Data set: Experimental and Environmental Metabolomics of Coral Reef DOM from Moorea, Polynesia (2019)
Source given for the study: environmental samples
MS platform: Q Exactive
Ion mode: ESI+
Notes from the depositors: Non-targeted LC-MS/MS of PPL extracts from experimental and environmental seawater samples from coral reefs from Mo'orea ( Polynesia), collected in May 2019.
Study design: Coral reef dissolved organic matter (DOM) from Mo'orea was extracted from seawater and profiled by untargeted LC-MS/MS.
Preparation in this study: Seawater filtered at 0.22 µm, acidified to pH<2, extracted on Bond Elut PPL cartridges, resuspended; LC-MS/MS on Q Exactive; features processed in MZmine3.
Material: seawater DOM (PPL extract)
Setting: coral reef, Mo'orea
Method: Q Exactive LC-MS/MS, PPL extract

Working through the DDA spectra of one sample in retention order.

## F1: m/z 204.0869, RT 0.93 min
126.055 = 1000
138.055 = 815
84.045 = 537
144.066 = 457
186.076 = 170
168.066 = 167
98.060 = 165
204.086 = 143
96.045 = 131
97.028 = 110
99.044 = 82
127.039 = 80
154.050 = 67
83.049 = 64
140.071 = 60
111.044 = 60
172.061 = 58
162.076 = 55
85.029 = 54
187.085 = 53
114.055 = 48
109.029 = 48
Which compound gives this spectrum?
The ion is C8H14NO5+. Confidence 1.00.
Annotated peaks: 83.049 C5H7O+; 84.045 C4H6NO+; 85.029 C4H5O2+; 96.045 C5H6NO+; 97.028 C5H5O2+; 98.060 C5H8NO+; 99.044 C5H7O2+; 109.029 C6H5O2+ (loss of C2H9NO3); 111.044 C6H7O2+ (loss of C2H7NO3); 114.055 C5H8NO2+ (loss of C3H6O3); 126.055 C6H8NO2+ (loss of C2H6O3); 127.039 C6H7O3+ (loss of C2H7NO2); 138.055 C7H8NO2+ (loss of CH6O3); 140.071 C7H10NO2+ (loss of CH2O2 + H2O); 144.066 C6H10NO3+ (loss of C2H4O2); 154.050 C7H8NO3+ (loss of CH6O2); 162.076 C6H12NO4+ (loss of C2H2O); 168.066 C8H10NO3+ (loss of 2 H2O); 172.061 C7H10NO4+ (loss of CH4O); 186.076 C8H12NO4+ (loss of H2O); 204.086 precursor

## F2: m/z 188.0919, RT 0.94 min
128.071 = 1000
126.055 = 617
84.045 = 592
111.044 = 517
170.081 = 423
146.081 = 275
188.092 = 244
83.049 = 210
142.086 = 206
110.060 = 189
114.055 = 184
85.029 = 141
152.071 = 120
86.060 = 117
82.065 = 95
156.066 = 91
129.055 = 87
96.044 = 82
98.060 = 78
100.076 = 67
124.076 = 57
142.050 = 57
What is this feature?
The ion is C8H14NO4+. Confidence 1.00.
Annotated peaks: 82.065 C5H8N+; 83.049 C5H7O+; 84.045 C4H6NO+; 85.029 C4H5O2+; 86.060 C4H8NO+; 96.044 C5H6NO+ (loss of C3H8O3); 98.060 C5H8NO+ (loss of C3H6O3); 100.076 C5H10NO+ (loss of C3H4O3); 110.060 C6H8NO+ (loss of C2H6O3); 111.044 C6H7O2+ (loss of C2H7NO2); 114.055 C5H8NO2+ (loss of C3H6O2); 124.076 C7H10NO+ (loss of CH2O2 + H2O); 126.055 C6H8NO2+ (loss of C2H6O2); 128.071 C6H10NO2+ (loss of C2H4O2); 129.055 C6H9O3+ (loss of C2H5NO); 142.050 C6H8NO3+ (loss of C2H6O); 142.086 C7H12NO2+ (loss of CH2O2); 146.081 C6H12NO3+ (loss of C2H2O); 152.071 C8H10NO2+ (loss of 2 H2O); 156.066 C7H10NO3+ (loss of CH4O); 170.081 C8H12NO3+ (loss of H2O); 188.092 precursor

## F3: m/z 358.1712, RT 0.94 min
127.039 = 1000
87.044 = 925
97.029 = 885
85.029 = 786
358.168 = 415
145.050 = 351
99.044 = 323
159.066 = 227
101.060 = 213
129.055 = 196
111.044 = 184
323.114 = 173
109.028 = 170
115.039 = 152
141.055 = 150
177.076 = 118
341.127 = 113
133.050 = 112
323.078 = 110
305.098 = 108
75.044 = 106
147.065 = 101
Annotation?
Ion C13H28NO10+, likely [M+NH4]+ of C13H24O10; structure open. Confidence 0.99.
Annotated peaks: 75.044 C3H7O2+; 85.029 C4H5O2+; 87.044 C4H7O2+; 97.029 C5H5O2+; 99.044 C5H7O2+; 101.060 C5H9O2+; 109.028 C6H5O2+; 111.044 C6H7O2+; 115.039 C5H7O3+; 127.039 C6H7O3+; 129.055 C6H9O3+; 133.050 C5H9O4+; 141.055 C7H9O3+; 145.050 C6H9O4+; 147.065 C6H11O4+; 159.066 C7H11O4+; 177.076 C7H13O5+; 358.168 precursor

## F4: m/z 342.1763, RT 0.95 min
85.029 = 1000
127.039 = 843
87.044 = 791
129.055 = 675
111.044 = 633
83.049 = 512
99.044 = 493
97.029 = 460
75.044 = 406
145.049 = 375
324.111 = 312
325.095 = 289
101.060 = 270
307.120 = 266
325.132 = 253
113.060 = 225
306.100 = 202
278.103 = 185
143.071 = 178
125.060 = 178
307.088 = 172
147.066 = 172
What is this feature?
Ion C13H28NO9+, likely [M+NH4]+ of C13H24O9; structure open. Confidence 0.97.
Annotated peaks: 75.044 C3H7O2+; 83.049 C5H7O+; 85.029 C4H5O2+; 87.044 C4H7O2+; 97.029 C5H5O2+; 99.044 C5H7O2+; 101.060 C5H9O2+; 111.044 C6H7O2+; 113.060 C6H9O2+; 125.060 C7H9O2+; 127.039 C6H7O3+; 129.055 C6H9O3+; 143.071 C7H11O3+; 145.049 C6H9O4+; 147.066 C6H11O4+

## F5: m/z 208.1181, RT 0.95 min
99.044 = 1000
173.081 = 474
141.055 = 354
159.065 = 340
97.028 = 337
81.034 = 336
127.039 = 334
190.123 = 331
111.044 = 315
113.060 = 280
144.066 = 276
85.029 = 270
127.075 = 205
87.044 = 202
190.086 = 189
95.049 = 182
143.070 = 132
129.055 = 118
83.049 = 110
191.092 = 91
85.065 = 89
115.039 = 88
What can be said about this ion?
The ion is C8H18NO5+. Confidence 1.00.
Annotated peaks: 81.034 C5H5O+; 83.049 C5H7O+; 85.029 C4H5O2+; 85.065 C5H9O+; 87.044 C4H7O2+; 95.049 C6H7O+; 97.028 C5H5O2+; 99.044 C5H7O2+; 111.044 C6H7O2+ (loss of C2H11NO3); 113.060 C6H9O2+ (loss of C2H9NO3); 115.039 C5H7O3+ (loss of C3H11NO2); 127.039 C6H7O3+ (loss of C2H11NO2); 127.075 C7H11O2+ (loss of CH7NO3); 129.055 C6H9O3+ (loss of C2H9NO2); 141.055 C7H9O3+ (loss of CH9NO2); 143.070 C7H11O3+ (loss of CH7NO2); 159.065 C7H11O4+ (loss of CH7NO); 173.081 C8H13O4+ (loss of H2O + NH3)
